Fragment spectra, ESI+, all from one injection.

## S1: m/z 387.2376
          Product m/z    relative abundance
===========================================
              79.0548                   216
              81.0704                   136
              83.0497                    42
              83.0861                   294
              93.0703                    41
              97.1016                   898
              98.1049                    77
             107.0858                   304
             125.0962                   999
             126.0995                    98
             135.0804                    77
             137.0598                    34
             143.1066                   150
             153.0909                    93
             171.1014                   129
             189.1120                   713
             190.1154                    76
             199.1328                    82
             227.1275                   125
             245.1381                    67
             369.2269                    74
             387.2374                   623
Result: Ion formula C20H35O7+; adduct and structure open. Retention 3.8 min.
Peaks:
79.0548 = C6H7+
81.0704 = C6H9+
83.0497 = C5H7O+
83.0861 = C6H11+
93.0703 = C7H9+
97.1016 = C7H13+
107.0858 = C8H11+
125.0962 = C8H13O+
135.0804 = C9H11O+
143.1066 = C8H15O2+
153.0909 = C9H13O2+
171.1014 = C9H15O3+
189.1120 = C9H17O4+
199.1328 = C11H19O3+
227.1275 = C12H19O4+
245.1381 = C12H21O5+
369.2269 = C20H33O6+ loss of H2O
387.2374 = C20H35O7+ (precursor)

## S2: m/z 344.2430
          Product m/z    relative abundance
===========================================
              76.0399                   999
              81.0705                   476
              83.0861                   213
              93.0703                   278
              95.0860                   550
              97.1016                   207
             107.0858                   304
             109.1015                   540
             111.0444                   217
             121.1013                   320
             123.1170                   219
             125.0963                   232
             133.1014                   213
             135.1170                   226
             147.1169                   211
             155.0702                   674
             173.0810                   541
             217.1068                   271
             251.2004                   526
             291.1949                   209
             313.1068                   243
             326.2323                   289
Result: Ion formula probably C18H34NO5+. Retention 3.8 min.
Candidates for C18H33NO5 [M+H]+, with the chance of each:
13% O=C(O)CNC(=O)CCCCCCCCC(=O)CCCCCCO (in silico)
87% other
Peaks:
76.0399 = C2H6NO2+
81.0705 = C6H9+
83.0861 = C6H11+
93.0703 = C7H9+
95.0860 = C7H11+
97.1016 = C7H13+
107.0858 = C8H11+
109.1015 = C8H13+
111.0444 = C6H7O2+
121.1013 = C9H13+
123.1170 = C9H15+
125.0963 = C8H13O+
133.1014 = C10H13+
135.1170 = C10H15+
147.1169 = C11H15+
155.0702 = C8H11O3+
173.0810 = C8H13O4+
217.1068 = C10H17O5+
251.2004 = C16H27O2+ loss of C2H7NO3
291.1949 = C18H27O3+ loss of 2 H2O + NH3
326.2323 = C18H32NO4+ loss of H2O

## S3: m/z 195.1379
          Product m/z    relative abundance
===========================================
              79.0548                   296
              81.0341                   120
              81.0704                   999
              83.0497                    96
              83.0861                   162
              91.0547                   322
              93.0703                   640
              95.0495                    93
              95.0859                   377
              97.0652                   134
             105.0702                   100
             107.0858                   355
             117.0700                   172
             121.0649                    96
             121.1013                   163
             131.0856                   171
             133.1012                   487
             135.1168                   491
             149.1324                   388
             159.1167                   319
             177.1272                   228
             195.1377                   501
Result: Ion formula C12H19O2+; adduct and structure open. Retention 3.8 min.
Peaks:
79.0548 = C6H7+
81.0341 = C5H5O+
81.0704 = C6H9+
83.0497 = C5H7O+
83.0861 = C6H11+
91.0547 = C7H7+
93.0703 = C7H9+
95.0495 = C6H7O+
95.0859 = C7H11+
97.0652 = C6H9O+ loss of C6H10O
105.0702 = C8H9+ loss of C4H10O2
107.0858 = C8H11+ loss of C4H8O2
117.0700 = C9H9+ loss of C3H10O2
121.0649 = C8H9O+ loss of C4H10O
121.1013 = C9H13+ loss of C3H6O2
131.0856 = C10H11+ loss of C2H8O2
133.1012 = C10H13+ loss of C2H6O2
135.1168 = C10H15+ loss of C2H4O2
149.1324 = C11H17+ loss of CH2O2
159.1167 = C12H15+ loss of 2 H2O
177.1272 = C12H17O+ loss of H2O
195.1377 = C12H19O2+ (precursor)

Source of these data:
Listed for the study as a whole: Homo sapiens, environmental samples
Acquired on: Orbitrap (Q-Exactive)
Study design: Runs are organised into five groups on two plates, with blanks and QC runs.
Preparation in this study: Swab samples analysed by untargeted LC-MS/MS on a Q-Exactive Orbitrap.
Material: swab
Repository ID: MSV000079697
